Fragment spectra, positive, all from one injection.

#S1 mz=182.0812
87.0442 93 C4H7O2+ loss of C5H5NO
91.0542 5 C7H7+ loss of C2H5NO3
96.0444 100 C5H6NO+ loss of C4H6O2
110.0602 5 C6H8NO+ loss of C3H4O2
119.0492 14 C8H7O+ loss of CH5NO2
123.0441 24 C7H7O2+ loss of C2H5NO
136.0758 72 C8H10NO+ loss of CH2O2
138.0550 5 C7H8NO2+ loss of C2H4O
147.0442 13 C9H7O2+ loss of H2O + NH3
156.9751 4
158.9720 11
159.0137 5
164.0706 10 C9H10NO2+ loss of H2O
165.0545 26 C9H9O3+ loss of NH3
176.9839 9
182.0810 96 precursor
What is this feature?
Composition C9H12NO3+; not identified further. Class: Carboxylic acids and derivatives. Retention 22 s.

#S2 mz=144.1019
70.0655 11 C4H8N+ loss of C3H6O2
72.0811 7 C4H10N+ loss of C3H4O2
84.0447 6 C4H6NO+ loss of C3H8O
84.0810 100 C5H10N+ loss of C2H4O2
84.9598 5
98.0600 22 C5H8NO+ loss of C2H6O
98.0965 47 C6H12N+ loss of CH2O2
122.0193 43
126.0553 4
126.0916 4 C7H12NO+ loss of H2O
144.1020 94 precursor
What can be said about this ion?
Composition C7H14NO2+; not identified further. Retention 22 s.

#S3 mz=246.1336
70.0655 23 C4H8N+ loss of C7H12O5
86.0966 38 C5H12N+ loss of C6H8O5
87.0316 13
98.0965 8 C6H12N+ loss of C5H8O5
100.0758 8 C5H10NO+ loss of C6H10O4
101.0599 10 C5H9O2+ loss of C6H11NO3
108.0444 5 C6H6NO+ loss of C5H14O4
114.0551 5 C5H8NO2+ loss of C6H12O3
128.0707 11 C6H10NO2+ loss of C5H10O3
130.0864 20 C6H12NO2+ loss of C5H8O3
131.0578 26
182.1177 33 C10H16NO2+ loss of CH2O2 + H2O
200.1282 100 C10H18NO3+ loss of CH2O2
201.1320 8
210.1129 14 C11H16NO3+ loss of 2 H2O
218.1390 12 C10H20NO4+ loss of CO
228.1230 48 C11H18NO4+ loss of H2O
246.1337 93 precursor
Annotation?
Composition C11H20NO5+; not identified further. Class: Carboxylic acids and derivatives. Retention 23 s.

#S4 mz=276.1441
84.0448 7 C4H6NO+ loss of C8H16O5
84.0808 8 C5H10N+ loss of C7H12O6
86.0966 33 C5H12N+ loss of C7H10O6
88.0395 13 C3H6NO2+ loss of C9H16O4
97.0285 10 C5H5O2+ loss of C7H17NO4
126.0550 12 C6H8NO2+ loss of C6H14O4
127.0388 9 C6H7O3+ loss of C6H15NO3
132.1019 18 C6H14NO2+ loss of C6H8O4
138.0549 28 C7H8NO2+ loss of C5H14O4
138.0914 14 C8H12NO+ loss of C4H10O5
144.0659 9 C6H10NO3+ loss of C6H12O3
144.1021 11 C7H14NO2+ loss of C5H8O4
210.1129 7 C11H16NO3+ loss of CH6O3
212.1281 14 C11H18NO3+ loss of CH2O2 + H2O
216.1232 45 C10H18NO4+ loss of C2H4O2
230.1388 56 C11H20NO4+ loss of CH2O2
258.1335 60 C12H20NO5+ loss of H2O
276.1444 100 precursor
Best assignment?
Composition C12H22NO6+; not identified further. Class: Carboxylic acids and derivatives. Retention 23 s.
Possible structures for C12H23NO7 [M+H-H2O]+ (probability): CC(C)CC(NC(C=O)C(O)C(O)C(O)CO)C(=O)O: 25%; CC(C)CC(NCC(=O)C(O)C(O)C(O)CO)C(=O)O: 6%; not listed: 69%

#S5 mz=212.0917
70.0655 12 C4H8N+ loss of C6H6O4
87.0442 15 C4H7O2+ loss of C6H7NO2
96.0445 6 C5H6NO+ loss of C5H8O3
108.0445 7 C6H6NO+ loss of C4H8O3
126.0550 19 C6H8NO2+ loss of C4H6O2
134.0599 4 C8H8NO+ loss of C2H6O3
152.0706 21 C8H10NO2+ loss of C2H4O2
166.0862 12 C9H12NO2+ loss of CH2O2
168.0657 5 C8H10NO3+ loss of C2H4O
176.0704 9 C10H10NO2+ loss of 2 H2O
188.9247 9
193.9299 12
194.0808 100 C10H12NO3+ loss of H2O
195.0851 5
212.0913 97 precursor
Identity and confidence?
Ion C10H14NO4+, likely [M+H]+ of C10H13NO4; structure open. Retention 23 s.
Possible structures for C10H13NO4 [M+H]+ (probability): 4-[2-formyl-5-(hydroxymethyl)pyrrol-1-yl]butanoic acid, O=Cc1ccc(CO)n1CCCC(=O)O: 31%; not listed: 69%

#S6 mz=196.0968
55.0548 19 C4H7+ loss of C6H7NO3
59.0497 4 C3H7O+ loss of C7H7NO2
83.0493 10 C5H7O+ loss of C5H7NO2
87.0442 19 C4H7O2+ loss of C6H7NO
95.0493 4 C6H7O+ loss of C4H7NO2
96.0444 67 C5H6NO+ loss of C5H8O2
101.0598 42 C5H9O2+ loss of C5H5NO
110.0601 21 C6H8NO+ loss of C4H6O2
136.0760 7 C8H10NO+ loss of C2H4O2
150.0544 4 C8H8NO2+ loss of C2H6O
152.0703 6 C8H10NO2+ loss of C2H4O
154.9418 4
168.0657 3 C8H10NO3+ loss of C2H4
172.9526 20
178.0854 10 C10H12NO2+ loss of H2O
190.9254 3
190.9645 6
196.0967 100 precursor
What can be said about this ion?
Composition C10H14NO3+; not identified further. Retention 23 s.

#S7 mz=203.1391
84.0809 11 C5H10N+ loss of C4H9NO3
86.0965 16 C5H12N+ loss of C4H7NO3
100.0758 14 C5H10NO+ loss of C4H9NO2
101.0598 16 C5H9O2+ loss of C4H10N2O
112.0758 7 C6H10NO+ loss of C3H9NO2
126.0909 7 C7H12NO+ loss of C2H7NO2
130.0862 17 C6H12NO2+ loss of C3H7NO
142.0864 11 C7H12NO2+ loss of C2H7NO
144.1020 27 C7H14NO2+ loss of C2H5NO
156.9746 7
158.1174 6 C8H16NO2+ loss of CH3NO
178.9698 8
179.9910 18
185.1286 7 C9H17N2O2+ loss of H2O
186.0757 7
186.1126 18 C9H16NO3+ loss of NH3
198.0028 8
203.1389 100 precursor
What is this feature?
Composition C9H19N2O3+; not identified further. Retention 24 s.
Possible structures for C9H18N2O3 [M+H]+ (probability): 4-(5-aminopentanoylamino)butanoic acid, NCCCCC(=O)NCCCC(=O)O: 16%; 2-[(4-amino-4-oxobutan-2-yl)amino]-3-methylbutanoic acid, CC(CC(N)=O)NC(C(=O)O)C(C)C: 5%; not listed: 79%

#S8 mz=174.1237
56.9653 4
57.0452 17 C2H5N2+ loss of C5H11NO2
60.0561 8
70.0655 17 C4H8N+ loss of C3H8N2O2
71.0608 21 C3H7N2+ loss of C4H9NO2
86.0603 5 C4H8NO+ loss of C3H8N2O
87.0442 32 C4H7O2+ loss of C3H9N3
88.0872 4 C3H10N3+ loss of C4H6O2
98.0966 5 C6H12N+ loss of CH4N2O2
104.0707 16 C4H10NO2+ loss of C3H6N2
114.0553 4 C5H8NO2+ loss of C2H8N2
116.0704 10 C5H10NO2+ loss of C2H6N2
125.0711 6 C6H9N2O+ loss of CH7NO
128.0706 6 C6H10NO2+ loss of CH6N2
128.1070 9
143.0815 8 C6H11N2O2+ loss of CH5N
156.1019 12
174.1244 100 precursor
Best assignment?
Ion C7H16N3O2+, likely [M+H]+ of C7H15N3O2; structure open. Class: Carboxylic acids and derivatives. Retention 24 s.
Possible structures for C7H15N3O2 [M+H]+ (probability): CN=C(NC)NCCCC(=O)O (in silico): 21%; not listed: 79%

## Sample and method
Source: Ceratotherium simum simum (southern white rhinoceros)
Mass spectrometer: Q Exactive
Study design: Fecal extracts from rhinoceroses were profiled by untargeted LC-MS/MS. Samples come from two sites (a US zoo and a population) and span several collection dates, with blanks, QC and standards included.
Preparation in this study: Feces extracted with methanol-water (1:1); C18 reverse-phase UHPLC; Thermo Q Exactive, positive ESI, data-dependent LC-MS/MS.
Extract: methanol-water (1:1)
Health: healthy
Method: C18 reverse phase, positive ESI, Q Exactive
Sex: female
Latitude and longitude as deposited: 32.88 N, 117.23 W
Material: feces
Setting: zoo
Title: SD Zoo - Rhino fecal samples 2019
Keywords: Rhino, fecal
